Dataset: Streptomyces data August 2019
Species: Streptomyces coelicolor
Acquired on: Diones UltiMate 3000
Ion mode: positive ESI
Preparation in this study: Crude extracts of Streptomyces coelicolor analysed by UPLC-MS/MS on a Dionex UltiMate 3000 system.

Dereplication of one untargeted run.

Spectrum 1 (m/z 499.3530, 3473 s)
# very strong, > 50 %
232.169 [C15H22NO+]
# strong, 20–50 %
122.060 [C7H8NO+] 250.180 [C15H24NO2+]
# medium, 5–20 %
138.091 [C8H12NO+] 148.075 [C9H10NO+]
# weak, ≤ 5 %
121.064
Identity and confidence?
Ion formula C30H47N2O4+; adduct and structure open. Estimated probability 0.97.

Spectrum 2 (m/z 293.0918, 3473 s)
# very strong, > 50 %
251.081 [C15H11N2O2+ (C2H2O lost)] 279.076 [C16H11N2O3+ (CH2 lost)]
# strong, 20–50 %
233.070 [C15H9N2O+ (C2H4O2 lost)]
# medium, 5–20 %
205.076 [C14H9N2+ (C3H4O3 lost)] 293.090 [C17H13N2O3+ precursor]
# weak, ≤ 5 %
279.045
Best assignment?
C17H13N2O3+; most likely C17H12N2O3 as [M+H]+. No structure assigned. Estimated probability 0.99.
Ranked candidates for C17H12N2O3 [M+H]+: methyl 1-(furan-3-yl)-9H-pyrido[3,4-b]indole-3-carboxylate, COC(=O)c1cc2c([nH]c3ccccc32)c(-c2ccoc2)n1: 0.38; methyl 1-(furan-2-yl)-9H-pyrido[3,4-b]indole-3-carboxylate, COC(=O)c1cc2c([nH]c3ccccc32)c(-c2ccco2)n1: 0.21; not listed: 0.41

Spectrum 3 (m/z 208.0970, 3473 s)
# very strong, > 50 %
120.081 [C8H10N+ phenylalanine immonium]
# strong, 20–50 %
166.086 [C9H12NO2+ (C2H2O lost)]
# medium, 5–20 %
162.091 [C10H12NO+ (CH2O2 lost)]
# weak, ≤ 5 %
84.960 91.878 136.075 190.122
Which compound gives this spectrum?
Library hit: N-acetylphenylalanine; C11H13NO3; [M+H]+; CC(=O)NC(Cc1ccccc1)C(=O)O.

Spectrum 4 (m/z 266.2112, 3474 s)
# very strong, > 50 %
266.211 [C16H28NO2+ precursor]
# strong, 20–50 %
182.117 [C10H16NO2+ (C6H12 lost)]
# medium, 5–20 %
95.086 [C7H11+] 108.045 [C6H6NO+] 126.055 [C6H8NO2+] 150.092 [C9H12NO+] 180.978 248.201 [C16H26NO+ (H2O lost)]
Best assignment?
C16H28NO2+; most likely C16H27NO2 as [M+H]+. No structure assigned. Estimated probability 0.71.
Ranked candidates for C16H27NO2 [M+H]+: (5-decoxy-2-pyridinyl)methanol, CCCCCCCCCCOc1ccc(CO)nc1: 0.08; CCCCCCN=C(C)C1=C(O)CC(C)(C)CC1=O: 0.04; (3-decoxy-2-pyridinyl)methanol, CCCCCCCCCCOc1cccnc1CO: 0.04; not listed: 0.84

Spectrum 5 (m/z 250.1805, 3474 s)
# very strong, > 50 %
122.060 [C7H8NO+] 232.169 [C15H22NO+ (H2O lost)]
# strong, 20–50 %
148.075 [C9H10NO+]
# medium, 5–20 %
94.065 [C6H8N+] 108.045 [C6H6NO+] 110.060 [C6H8NO+] 121.065 [C8H9O+] 138.091 [C8H12NO+] 204.174 [C14H22N+ (CH2O2 lost)] 250.179 [C15H24NO2+ precursor]
What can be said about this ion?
Ion formula C15H24NO2+; adduct and structure open. Estimated probability 1.00.

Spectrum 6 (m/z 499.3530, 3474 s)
# very strong, > 50 %
232.169 [C15H22NO+]
# strong, 20–50 %
122.060 [C7H8NO+] 250.179 [C15H24NO2+]
# medium, 5–20 %
138.091 [C8H12NO+] 148.075 [C9H10NO+]
# weak, ≤ 5 %
110.061 121.065
Annotation?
Ion formula C30H47N2O4+; adduct and structure open. Estimated probability 0.97.

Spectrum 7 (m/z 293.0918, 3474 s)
# very strong, > 50 %
251.081 [C15H11N2O2+ (C2H2O lost)] 279.076 [C16H11N2O3+ (CH2 lost)]
# medium, 5–20 %
205.075 [C14H9N2+ (C3H4O3 lost)] 233.071 [C15H9N2O+ (C2H4O2 lost)] 293.092 [C17H13N2O3+ precursor]
# weak, ≤ 5 %
138.843 279.045
Best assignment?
C17H13N2O3+; most likely C17H12N2O3 as [M+H]+. No structure assigned. Estimated probability 0.99.
Ranked candidates for C17H12N2O3 [M+H]+: methyl 1-(furan-3-yl)-9H-pyrido[3,4-b]indole-3-carboxylate, COC(=O)c1cc2c([nH]c3ccccc32)c(-c2ccoc2)n1: 0.38; methyl 1-(furan-2-yl)-9H-pyrido[3,4-b]indole-3-carboxylate, COC(=O)c1cc2c([nH]c3ccccc32)c(-c2ccco2)n1: 0.21; not listed: 0.41

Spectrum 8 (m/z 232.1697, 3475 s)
# very strong, > 50 %
148.075 [C9H10NO+ (C6H12 lost)] 232.169 [C15H22NO+ precursor]
# strong, 20–50 %
67.055 [C5H7+] 81.070 [C6H9+] 204.175 [C14H22N+ (CO lost)]
# medium, 5–20 %
108.045 [C6H6NO+] 120.080 [C8H10N+] 123.117 [C9H15+] 134.060 [C8H8NO+ (C7H14 lost)]
# weak, ≤ 5 %
96.045 [C5H6NO+]
Best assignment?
Ion formula C15H22NO+; adduct and structure open. Estimated probability 1.00.

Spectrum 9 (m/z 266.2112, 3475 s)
# very strong, > 50 %
266.210 [C16H28NO2+ precursor]
# strong, 20–50 %
182.117 [C10H16NO2+ (C6H12 lost)] 248.201 [C16H26NO+ (H2O lost)]
# medium, 5–20 %
91.869 122.061 [C7H8NO+] 126.055 [C6H8NO2+] 136.076 [C8H10NO+] 145.836 220.167 [C14H22NO+ (C2H6O lost)] 238.180 [C14H24NO2+ (C2H4 lost)]
Best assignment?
C16H28NO2+; most likely C16H27NO2 as [M+H]+. No structure assigned. Estimated probability 0.74.
Ranked candidates for C16H27NO2 [M+H]+: CCCCC(C)C=C1CC(C)(O)C2CCCN2C1=O: 0.17; 1,3-dihexylpyrrole-2,5-dione, CCCCCCC1=CC(=O)N(CCCCCC)C1=O: 0.04; CC1CC23C4CCCN2CCCC3C(CC4O)C1O: 0.03; not listed: 0.76

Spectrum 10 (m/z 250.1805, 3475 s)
# very strong, > 50 %
122.060 [C7H8NO+] 232.169 [C15H22NO+ (H2O lost)]
# strong, 20–50 %
148.075 [C9H10NO+]
# medium, 5–20 %
67.055 [C5H7+] 94.066 [C6H8N+] 108.045 [C6H6NO+] 110.060 [C6H8NO+] 121.065 [C8H9O+] 138.091 [C8H12NO+] 204.175 [C14H22N+ (CH2O2 lost)]
What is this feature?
Ion formula C15H24NO2+; adduct and structure open. Estimated probability 1.00.

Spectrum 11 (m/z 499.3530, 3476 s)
# very strong, > 50 %
232.169 [C15H22NO+]
# strong, 20–50 %
122.060 [C7H8NO+] 250.179 [C15H24NO2+]
# medium, 5–20 %
138.091 [C8H12NO+] 148.075 [C9H10NO+]
# weak, ≤ 5 %
108.045 121.065 204.174
What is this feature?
Ion formula C30H47N2O4+; adduct and structure open. Estimated probability 0.97.

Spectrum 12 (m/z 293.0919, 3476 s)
# very strong, > 50 %
251.081 [C15H11N2O2+ (C2H2O lost)] 279.076 [C16H11N2O3+ (CH2 lost)]
# strong, 20–50 %
233.070 [C15H9N2O+ (C2H4O2 lost)]
# medium, 5–20 %
205.075 [C14H9N2+ (C3H4O3 lost)] 293.091 [C17H13N2O3+ precursor]
# weak, ≤ 5 %
237.111 252.196
Identity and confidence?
C17H13N2O3+; most likely C17H12N2O3 as [M+H]+. No structure assigned. Estimated probability 0.99.
Ranked candidates for C17H12N2O3 [M+H]+: methyl 1-(furan-3-yl)-9H-pyrido[3,4-b]indole-3-carboxylate, COC(=O)c1cc2c([nH]c3ccccc32)c(-c2ccoc2)n1: 0.38; methyl 1-(furan-2-yl)-9H-pyrido[3,4-b]indole-3-carboxylate, COC(=O)c1cc2c([nH]c3ccccc32)c(-c2ccco2)n1: 0.21; not listed: 0.41

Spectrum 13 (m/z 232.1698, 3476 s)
# very strong, > 50 %
148.075 [C9H10NO+ (C6H12 lost)] 232.169 [C15H22NO+ precursor]
# strong, 20–50 %
67.055 [C5H7+] 81.070 [C6H9+] 204.174 [C14H22N+ (CO lost)]
# medium, 5–20 %
108.045 [C6H6NO+] 134.060 [C8H8NO+ (C7H14 lost)]
# weak, ≤ 5 %
82.029 123.116 162.090 [C10H12NO+ (C5H10 lost)]
What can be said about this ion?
Ion formula C15H22NO+; adduct and structure open. Estimated probability 1.00.

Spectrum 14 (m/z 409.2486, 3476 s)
# very strong, > 50 %
409.248 [C25H33N2O3+ precursor]
# medium, 5–20 %
206.190 [C14H24N+] 359.211 [C24H27N2O+ (CH6O2 lost)] 363.246 [C24H31N2O+ (CH2O2 lost)] 377.221 [C24H29N2O2+ (CH4O lost)] 381.252 [C24H33N2O2+ (CO lost)] 391.237 [C25H31N2O2+ (H2O lost)]
# weak, ≤ 5 %
234.184 [C15H24NO+] 335.173 [C21H23N2O2+ (C4H10O lost)] 360.219
What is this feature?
Formula only (level 4): ion C25H33N2O3+; adduct uncertain.

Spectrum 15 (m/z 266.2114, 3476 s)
# very strong, > 50 %
266.211 [C16H28NO2+ precursor]
# strong, 20–50 %
182.117 [C10H16NO2+ (C6H12 lost)] 248.200 [C16H26NO+ (H2O lost)]
# medium, 5–20 %
108.045 [C6H6NO+] 126.055 [C6H8NO2+] 192.137 [C12H18NO+ (C4H10O lost)]
# weak, ≤ 5 %
110.060 [C6H8NO+] 148.925 231.176 [C16H23O+ (H2O + NH3 lost)] 238.180 [C14H24NO2+ (C2H4 lost)]
What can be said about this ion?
Ion formula C16H28NO2+; adduct and structure open. Estimated probability 0.96.
Ranked candidates for C16H27NO2 [M+H]+: (5-decoxy-2-pyridinyl)methanol, CCCCCCCCCCOc1ccc(CO)nc1: 0.08; CCCCCCN=C(C)C1=C(O)CC(C)(C)CC1=O: 0.04; (3-decoxy-2-pyridinyl)methanol, CCCCCCCCCCOc1cccnc1CO: 0.04; not listed: 0.84

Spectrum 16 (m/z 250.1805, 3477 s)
# very strong, > 50 %
122.060 [C7H8NO+] 232.169 [C15H22NO+ (H2O lost)]
# strong, 20–50 %
148.075 [C9H10NO+]
# medium, 5–20 %
67.055 [C5H7+] 81.070 [C6H9+] 94.066 [C6H8N+] 108.045 [C6H6NO+] 110.060 [C6H8NO+] 138.091 [C8H12NO+] 204.173 [C14H22N+ (CH2O2 lost)]
What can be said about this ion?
Ion formula C15H24NO2+; adduct and structure open. Estimated probability 1.00.

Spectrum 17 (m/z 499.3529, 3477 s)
# very strong, > 50 %
232.169 [C15H22NO+]
# strong, 20–50 %
122.060 [C7H8NO+] 250.180 [C15H24NO2+]
# medium, 5–20 %
138.091 [C8H12NO+] 148.075 [C9H10NO+]
# weak, ≤ 5 %
108.044 121.065 204.174
Which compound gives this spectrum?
Ion formula C30H47N2O4+; adduct and structure open. Estimated probability 0.97.

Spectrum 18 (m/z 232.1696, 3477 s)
# very strong, > 50 %
148.075 [C9H10NO+ (C6H12 lost)] 232.169 [C15H22NO+ precursor]
# strong, 20–50 %
67.055 [C5H7+] 204.174 [C14H22N+ (CO lost)]
# medium, 5–20 %
81.071 [C6H9+] 108.044 [C6H6NO+] 120.081 [C8H10N+] 123.117 [C9H15+] 134.059 [C8H8NO+ (C7H14 lost)] 162.091 [C10H12NO+ (C5H10 lost)]
Which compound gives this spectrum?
Ion formula C15H22NO+; adduct and structure open. Estimated probability 1.00.

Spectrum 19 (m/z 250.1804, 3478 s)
# very strong, > 50 %
122.060 [C7H8NO+] 232.169 [C15H22NO+ (H2O lost)]
# strong, 20–50 %
148.075 [C9H10NO+]
# medium, 5–20 %
67.055 [C5H7+] 94.066 [C6H8N+] 108.045 [C6H6NO+] 110.060 [C6H8NO+] 121.065 [C8H9O+] 138.091 [C8H12NO+] 204.174 [C14H22N+ (CH2O2 lost)]
What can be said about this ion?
Ion formula C15H24NO2+; adduct and structure open. Estimated probability 1.00.

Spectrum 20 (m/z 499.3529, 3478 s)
# very strong, > 50 %
232.169 [C15H22NO+]
# strong, 20–50 %
122.060 [C7H8NO+] 250.179 [C15H24NO2+]
# medium, 5–20 %
138.091 [C8H12NO+] 148.075 [C9H10NO+]
# weak, ≤ 5 %
110.061 121.065 204.174
What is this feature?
Ion formula C30H47N2O4+; adduct and structure open. Estimated probability 0.97.

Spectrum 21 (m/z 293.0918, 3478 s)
# very strong, > 50 %
251.081 [C15H11N2O2+ (C2H2O lost)] 279.075 [C16H11N2O3+ (CH2 lost)]
# medium, 5–20 %
205.075 [C14H9N2+ (C3H4O3 lost)] 233.070 [C15H9N2O+ (C2H4O2 lost)] 293.091 [C17H13N2O3+ precursor]
What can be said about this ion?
C17H13N2O3+; most likely C17H12N2O3 as [M+H]+. No structure assigned. Estimated probability 0.99.
Ranked candidates for C17H12N2O3 [M+H]+: methyl 1-(furan-3-yl)-9H-pyrido[3,4-b]indole-3-carboxylate, COC(=O)c1cc2c([nH]c3ccccc32)c(-c2ccoc2)n1: 0.38; methyl 1-(furan-2-yl)-9H-pyrido[3,4-b]indole-3-carboxylate, COC(=O)c1cc2c([nH]c3ccccc32)c(-c2ccco2)n1: 0.21; not listed: 0.41

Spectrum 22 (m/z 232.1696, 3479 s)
# very strong, > 50 %
148.075 [C9H10NO+ (C6H12 lost)] 232.169 [C15H22NO+ precursor]
# strong, 20–50 %
67.055 [C5H7+] 81.070 [C6H9+] 204.174 [C14H22N+ (CO lost)]
# medium, 5–20 %
108.045 [C6H6NO+] 123.117 [C9H15+] 134.059 [C8H8NO+ (C7H14 lost)] 162.090 [C10H12NO+ (C5H10 lost)]
# weak, ≤ 5 %
227.868
What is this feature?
Ion formula C15H22NO+; adduct and structure open. Estimated probability 1.00.

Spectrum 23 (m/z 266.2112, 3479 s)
# very strong, > 50 %
266.211 [C16H28NO2+ precursor]
# strong, 20–50 %
248.200 [C16H26NO+ (H2O lost)]
# medium, 5–20 %
95.086 [C7H11+] 96.045 [C5H6NO+] 126.055 [C6H8NO2+] 182.117 [C10H16NO2+ (C6H12 lost)] 192.139 [C12H18NO+ (C4H10O lost)] 238.217 [C15H28NO+ (CO lost)]
# weak, ≤ 5 %
108.045 [C6H6NO+] 121.101 [C9H13+]
What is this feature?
C16H28NO2+; most likely C16H27NO2 as [M+H]+. No structure assigned. Estimated probability 0.74.
Ranked candidates for C16H27NO2 [M+H]+: 1,3-dihexylpyrrole-2,5-dione, CCCCCCC1=CC(=O)N(CCCCCC)C1=O: 0.30; 3-[(E)-dodec-1-enyl]pyrrolidine-2,5-dione, CCCCCCCCCCC=CC1CC(=O)NC1=O: 0.11; 3,4-dihexylpyrrole-2,5-dione, CCCCCCC1=C(CCCCCC)C(=O)NC1=O: 0.11; 4-dodecyl-5-iminofuran-2-one, CCCCCCCCCCCCC1=CC(=O)OC1=N: 0.05; not listed: 0.43

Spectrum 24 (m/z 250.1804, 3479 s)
# very strong, > 50 %
122.060 [C7H8NO+] 232.169 [C15H22NO+ (H2O lost)]
# strong, 20–50 %
148.075 [C9H10NO+]
# medium, 5–20 %
67.055 [C5H7+] 81.071 [C6H9+] 94.065 [C6H8N+] 108.045 [C6H6NO+] 121.065 [C8H9O+] 138.091 [C8H12NO+] 204.175 [C14H22N+ (CH2O2 lost)]
What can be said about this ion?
Ion formula C15H24NO2+; adduct and structure open. Estimated probability 1.00.

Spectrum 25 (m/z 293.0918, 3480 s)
# very strong, > 50 %
251.081 [C15H11N2O2+ (C2H2O lost)] 279.076 [C16H11N2O3+ (CH2 lost)]
# medium, 5–20 %
205.075 [C14H9N2+ (C3H4O3 lost)] 233.071 [C15H9N2O+ (C2H4O2 lost)] 293.091 [C17H13N2O3+ precursor]
# weak, ≤ 5 %
235.169
Best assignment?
C17H13N2O3+; most likely C17H12N2O3 as [M+H]+. No structure assigned. Estimated probability 0.99.
Ranked candidates for C17H12N2O3 [M+H]+: methyl 1-(furan-3-yl)-9H-pyrido[3,4-b]indole-3-carboxylate, COC(=O)c1cc2c([nH]c3ccccc32)c(-c2ccoc2)n1: 0.38; methyl 1-(furan-2-yl)-9H-pyrido[3,4-b]indole-3-carboxylate, COC(=O)c1cc2c([nH]c3ccccc32)c(-c2ccco2)n1: 0.21; not listed: 0.41

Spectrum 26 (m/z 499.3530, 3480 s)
# very strong, > 50 %
232.169 [C15H22NO+]
# strong, 20–50 %
122.060 [C7H8NO+] 250.179 [C15H24NO2+]
# medium, 5–20 %
138.091 [C8H12NO+] 148.075 [C9H10NO+]
# weak, ≤ 5 %
121.065 204.175 432.964
Annotation?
Ion formula C30H47N2O4+; adduct and structure open. Estimated probability 0.97.

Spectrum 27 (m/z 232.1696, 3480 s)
# very strong, > 50 %
148.075 [C9H10NO+ (C6H12 lost)] 232.169 [C15H22NO+ precursor]
# strong, 20–50 %
67.055 [C5H7+] 204.174 [C14H22N+ (CO lost)]
# medium, 5–20 %
81.070 [C6H9+] 108.044 [C6H6NO+] 123.117 [C9H15+] 134.060 [C8H8NO+ (C7H14 lost)]
# weak, ≤ 5 %
134.096 [C9H12N+ (C6H10O lost)] 199.780
Annotation?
Ion formula C15H22NO+; adduct and structure open. Estimated probability 1.00.

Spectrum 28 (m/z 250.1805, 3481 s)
# very strong, > 50 %
122.060 [C7H8NO+] 232.169 [C15H22NO+ (H2O lost)]
# strong, 20–50 %
148.075 [C9H10NO+]
# medium, 5–20 %
67.055 [C5H7+] 94.065 [C6H8N+] 108.045 [C6H6NO+] 110.060 [C6H8NO+] 121.065 [C8H9O+] 138.091 [C8H12NO+] 204.174 [C14H22N+ (CH2O2 lost)]
What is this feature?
Ion formula C15H24NO2+; adduct and structure open. Estimated probability 1.00.

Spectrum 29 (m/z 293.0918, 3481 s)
# very strong, > 50 %
251.081 [C15H11N2O2+ (C2H2O lost)] 279.076 [C16H11N2O3+ (CH2 lost)]
# medium, 5–20 %
205.075 [C14H9N2+ (C3H4O3 lost)] 233.070 [C15H9N2O+ (C2H4O2 lost)] 293.090 [C17H13N2O3+ precursor]
# weak, ≤ 5 %
85.914 119.084 237.111
What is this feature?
C17H13N2O3+; most likely C17H12N2O3 as [M+H]+. No structure assigned. Estimated probability 0.99.
Ranked candidates for C17H12N2O3 [M+H]+: methyl 1-(furan-3-yl)-9H-pyrido[3,4-b]indole-3-carboxylate, COC(=O)c1cc2c([nH]c3ccccc32)c(-c2ccoc2)n1: 0.38; methyl 1-(furan-2-yl)-9H-pyrido[3,4-b]indole-3-carboxylate, COC(=O)c1cc2c([nH]c3ccccc32)c(-c2ccco2)n1: 0.21; not listed: 0.41

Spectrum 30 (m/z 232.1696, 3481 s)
# very strong, > 50 %
148.075 [C9H10NO+ (C6H12 lost)] 232.169 [C15H22NO+ precursor]
# strong, 20–50 %
67.055 [C5H7+] 81.070 [C6H9+] 204.175 [C14H22N+ (CO lost)]
# medium, 5–20 %
108.045 [C6H6NO+] 123.117 [C9H15+] 134.060 [C8H8NO+ (C7H14 lost)]
Annotation?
Ion formula C15H22NO+; adduct and structure open. Estimated probability 1.00.
